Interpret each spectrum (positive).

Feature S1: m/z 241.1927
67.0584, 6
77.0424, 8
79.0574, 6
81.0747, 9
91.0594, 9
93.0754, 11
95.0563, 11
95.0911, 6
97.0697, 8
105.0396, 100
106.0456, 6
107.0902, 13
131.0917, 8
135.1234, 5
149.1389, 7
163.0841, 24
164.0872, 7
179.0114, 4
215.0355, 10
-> Unassigned. RT 7.1 min.

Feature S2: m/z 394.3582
71.0876, 11
85.1026, 36 <C6H13+>
86.1064, 6
89.0611, 100
107.0716, 7 <C4H11O3+>
107.0874, 9 <C8H11+>
133.0872, 84
145.1011, 5 <C11H13+>
148.1212, 4
151.0977, 32 <C6H15O4+>
157.1007, 5
159.1198, 6
177.1161, 21
195.1258, 92
230.1570, 5
319.2045, 5
377.3307, 18
-> Likely formula C21H44O5 ([M+NH4]+, ion C21H48NO5+). Likely class: Organooxygen compounds. Confidence 0.95. RT 7.6 min.
Candidates for C21H44O5 [M+NH4]+, with the chance of each: 2-[2-[2-(2-tridecoxyethoxy)ethoxy]ethoxy]ethanol, CCCCCCCCCCCCCOCCOCCOCCOCCO (0.13) | 2-[2-[2-(2-tridecan-7-yloxyethoxy)ethoxy]ethoxy]ethanol, CCCCCCC(CCCCCC)OCCOCCOCCOCCO (0.06) | CCCCCCCCCCCC(C)OCCOCCOCCOCCO (in silico) (0.04) | something else (0.77)

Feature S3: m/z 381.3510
81.0711, 18 <C6H9+>
91.0540, 11 <C7H7+>
95.0862, 22 <C7H11+>
105.0681, 18 <C8H9+>
107.0850, 19 <C8H11+>
109.1004, 16 <C8H13+>
117.0687, 14 <C9H9+>
119.0855, 12 <C9H11+>
121.1015, 12 <C9H13+>
123.1169, 13 <C9H15+>
131.0851, 25 <C10H11+>
133.0999, 43 <C10H13+>
135.1160, 18 <C10H15+>
143.0841, 15 <C11H11+>
145.1005, 100 <C11H13+>
146.1038, 10
147.1163, 51 <C11H15+>
149.1328, 9 <C11H17+>
157.0996, 26 <C12H13+>
159.1162, 88 <C12H15+>
161.1321, 15 <C12H17+>
171.1160, 9 <C13H15+>
173.1317, 30 <C13H17+>
185.1328, 16 <C14H17+ loss of C14H28>
187.1446, 10
199.1459, 25 <C15H19+ loss of C13H26>
213.1622, 19 <C16H21+ loss of C12H24>
381.3517, 83 <C28H45+ precursor>
-> Composition C28H45+; not identified further. Likely class: Steroids and steroid derivatives. Confidence 0.97. RT 9.0 min.

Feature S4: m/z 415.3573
81.0703, 6 <C6H9+>
95.0850, 7 <C7H11+>
107.0835, 6
109.1000, 8 <C8H13+>
119.0851, 5 <C9H11+>
123.1163, 5 <C9H15+>
131.0843, 6 <C10H11+>
133.1011, 6 <C10H13+>
135.0786, 5 <C9H11O+>
135.1163, 5 <C10H15+>
145.0999, 5 <C11H13+>
147.1144, 9
149.1311, 6 <C11H17+>
157.1004, 9 <C12H13+>
159.1165, 13 <C12H15+>
161.1313, 6 <C12H17+>
163.1111, 6 <C11H15O+>
163.1442, 4
171.1173, 4 <C13H15+>
175.1127, 13 <C12H15O+>
199.1490, 4 <C15H19+>
203.1428, 5 <C14H19O+>
211.1498, 5 <C16H19+>
253.1902, 4
379.3333, 12 <C28H43+ loss of 2 H2O>
397.3468, 23 <C28H45O+ loss of H2O>
398.3477, 6
415.3556, 100 <C28H47O2+ precursor>
-> Likely formula C28H46O2 ([M+H]+, ion C28H47O2+). Likely class: Steroids and steroid derivatives. Confidence 0.82. RT 9.1 min.
Candidates for C28H46O2 [M+H]+, with the chance of each: CC(C)C(C)CCC(C)C1CCC2C3C(C=O)=C4CC(O)CCC4(C)C3CCC12C (0.17) | 7-Ketocampesterol, CC(C)C(C)CCC(C)C1CCC2C3C(=O)C=C4CC(O)CCC4(C)C3CCC12C (0.12) | CCC(CCCC1CCC2C3C(=O)C=C4CC(O)CCC4(C)C3CCC12C)C(C)C (0.03) | something else (0.68)

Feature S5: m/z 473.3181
105.0337, 2
147.1142, 3
149.0586, 11
249.0667, 18 <C13H14O3P+>
250.0665, 3
305.1291, 43 <C17H22O3P+ loss of C12H24>
306.1317, 10
307.2613, 4
308.2703, 2
361.1916, 100 <C21H30O3P+ loss of C8H16>
362.1955, 21
417.2568, 19 <C25H38O3P+ loss of C4H8>
418.2585, 7
473.3228, 6 <C29H46O3P+ precursor>
-> Likely formula C29H45O3P ([M+H]+, ion C29H46O3P+). Likely class: Benzene and substituted derivatives. Confidence 0.94. RT 9.3 min.
Candidates for C29H45O3P [M+H]+, with the chance of each: CC(C)(C)c1ccc(OP(C)(=O)Oc2ccc(C(C)(C)C)cc2C(C)(C)C)c(C(C)(C)C)c1 (0.25) | bis(2,4-ditert-butylphenyl) methyl phosphite, COP(Oc1ccc(C(C)(C)C)cc1C(C)(C)C)Oc1ccc(C(C)(C)C)cc1C(C)(C)C (0.14) | Cc1cc(C(C)(C)C)c(OP(O)Oc2ccc(C(C)(C)C)cc2C(C)(C)C)c(C(C)(C)C)c1 (0.11) | something else (0.50)

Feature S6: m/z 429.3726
109.1018, 3
121.0997, 3
135.0806, 4
137.0954, 5 <C9H13O+>
149.0951, 15 <C10H13O+>
159.1163, 3
163.1118, 17 <C11H15O+>
164.1151, 3
165.0902, 100 <C10H13O2+>
166.0932, 10
173.1313, 4
175.1114, 6 <C12H15O+>
177.0898, 20 <C11H13O2+>
177.1262, 3
179.1052, 3
187.1111, 5 <C13H15O+>
191.1055, 24 <C12H15O2+>
201.1277, 4
203.1057, 3
205.1216, 20 <C13H17O2+>
219.1366, 11 <C14H19O2+>
233.1546, 6 <C15H21O2+ loss of C14H28>
247.1695, 3
261.1810, 3
275.1988, 3
289.2145, 3
303.2319, 3
429.3732, 22 <C29H49O2+ precursor>
-> Composition C29H49O2+; not identified further. Likely class: Prenol lipids. Confidence 0.99. RT 10.0 min.
Candidates, with the chance of each: Cc1c(C)c2c(c(C)c1O)C=CC(C)(CCCC(C)CCCC(C)CCCC(C)C)O2 as [M+H]+ (0.12) | Tocopherylquinone, CC1=C(C)C(=O)C(CCC(C)(O)CCCC(C)CCCC(C)CCCC(C)C)=C(C)C1=O as [M+H-H2O]+ (0.09) | Cc1c(C)c2c(c(C)c1O)CCC(C)(CCCC(C)CCCC(C)CCCC(C)(C)O)O2 as [M+H-H2O]+ (0.04) | 13-hydroxy-alpha-tocopherol, Cc1c(C)c2c(c(C)c1O)CCC(C)(CCCC(C)CCCC(C)CCCC(C)CO)O2 as [M+H-H2O]+ (0.03) | something else (0.72)

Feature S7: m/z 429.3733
109.1017, 3
123.0802, 2
135.0802, 3
135.1157, 4
136.0868, 3
137.0942, 6 <C9H13O+>
149.0957, 8 <C10H13O+>
161.0945, 3
163.1113, 15 <C11H15O+>
164.0815, 13
165.0904, 100 <C10H13O2+>
166.0957, 12
167.0951, 3
175.1107, 6 <C12H15O+>
177.0909, 15 <C11H13O2+>
190.0985, 2
191.1066, 12 <C12H15O2+>
192.1114, 3
203.1071, 2
205.1215, 16 <C13H17O2+>
206.1247, 3
219.1378, 10 <C14H19O2+>
233.1552, 5 <C15H21O2+ loss of C14H28>
247.1717, 4
275.1985, 2
303.2316, 3
317.2494, 3
429.3713, 16 <C29H49O2+ precursor>
-> Composition C29H49O2+; not identified further. Likely class: Prenol lipids. Confidence 0.98. RT 10.6 min.
Candidates for C29H48O2 [M+H]+, with the chance of each: Cc1c(C)c2c(c(C)c1O)CCC(C)(C=CCC(C)CCCC(C)CCCC(C)C)O2 (0.26) | something else (0.74)

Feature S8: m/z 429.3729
109.1001, 4 <C8H13+>
121.0627, 3
135.0800, 3
137.0932, 3
139.0762, 2
149.0958, 11 <C10H13O+>
163.1106, 10 <C11H15O+>
164.0818, 14
165.0904, 100 <C10H13O2+>
166.0942, 11
175.1098, 4 <C12H15O+>
177.0904, 13 <C11H13O2+>
177.1263, 4 <C12H17O+>
178.0940, 3
187.1101, 3
189.1261, 2
191.1058, 12 <C12H15O2+>
201.1279, 3
203.1073, 2
205.1216, 15 <C13H17O2+>
206.1257, 2
219.1373, 4 <C14H19O2+>
233.1536, 3
247.1670, 3
261.1842, 4
289.2143, 2
303.2336, 3
429.3715, 9 <C29H49O2+ precursor>
-> Likely formula C29H48O2 ([M+H]+, ion C29H49O2+). Likely class: Prenol lipids. Confidence 0.74. RT 10.6 min.
Candidates for C29H48O2 [M+H]+, with the chance of each: C=C(C)CCCC(C)CCCC(C)CCCC1(C)CCc2c(C)c(O)c(C)c(C)c2O1 (0.30) | C=C(C)C(CCC(C)CCCC(C)C)CCC1(C)CCc2c(C)c(O)c(C)c(C)c2O1 (0.03) | something else (0.67)

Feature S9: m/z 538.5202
236.2378, 4
252.2682, 12 <C17H34N+>
253.2714, 2
256.2626, 2
264.2675, 100 <C18H34N+>
265.2704, 19
282.2790, 18 <C18H36NO+>
283.2817, 3
336.8012, 2
381.8027, 3
426.7963, 2
520.5064, 3
-> [M+H]+ of Cer 18:1;O2/16:0, C34H67NO3 (rule-based lipid annotation). RT 10.9 min.

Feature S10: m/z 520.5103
236.2328, 4
252.2689, 11 <C17H34N+>
256.2638, 8 <C16H34NO+>
264.2680, 100 <C18H34N+>
265.2720, 12
282.2783, 17 <C18H36NO+>
283.2884, 4
506.5206, 4
517.3655, 4
-> [M+H-H2O]+ of Cer 18:1;O2/16:0, C34H67NO3 (rule-based lipid annotation). RT 10.9 min.

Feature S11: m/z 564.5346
252.2679, 12 <C17H34N+>
253.2713, 2
264.2681, 100 <C18H34N+>
265.2711, 20
282.2781, 18 <C18H36NO+>
283.2812, 3
546.5265, 5 <C36H68NO2+ loss of H2O>
-> Fragments are those of a ceramide. Mass fits Cer 18:1;O2/18:1, C36H69NO3, as [M+H]+. RT 10.9 min.

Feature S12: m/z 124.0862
79.0579, 4
80.0501, 9 <C5H6N+ loss of CH4N2>
83.0608, 33 <C4H7N2+ loss of C2H3N>
84.0668, 4
107.0590, 8 <C6H7N2+ loss of NH3>
122.0966, 4
124.0863, 100 <C6H10N3+ precursor>
-> Composition C6H10N3+; not identified further. Likely class: Diazines. Confidence 1.00. RT 12.2 min.

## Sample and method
Source: Homo sapiens
Instrument: maXis
Preparation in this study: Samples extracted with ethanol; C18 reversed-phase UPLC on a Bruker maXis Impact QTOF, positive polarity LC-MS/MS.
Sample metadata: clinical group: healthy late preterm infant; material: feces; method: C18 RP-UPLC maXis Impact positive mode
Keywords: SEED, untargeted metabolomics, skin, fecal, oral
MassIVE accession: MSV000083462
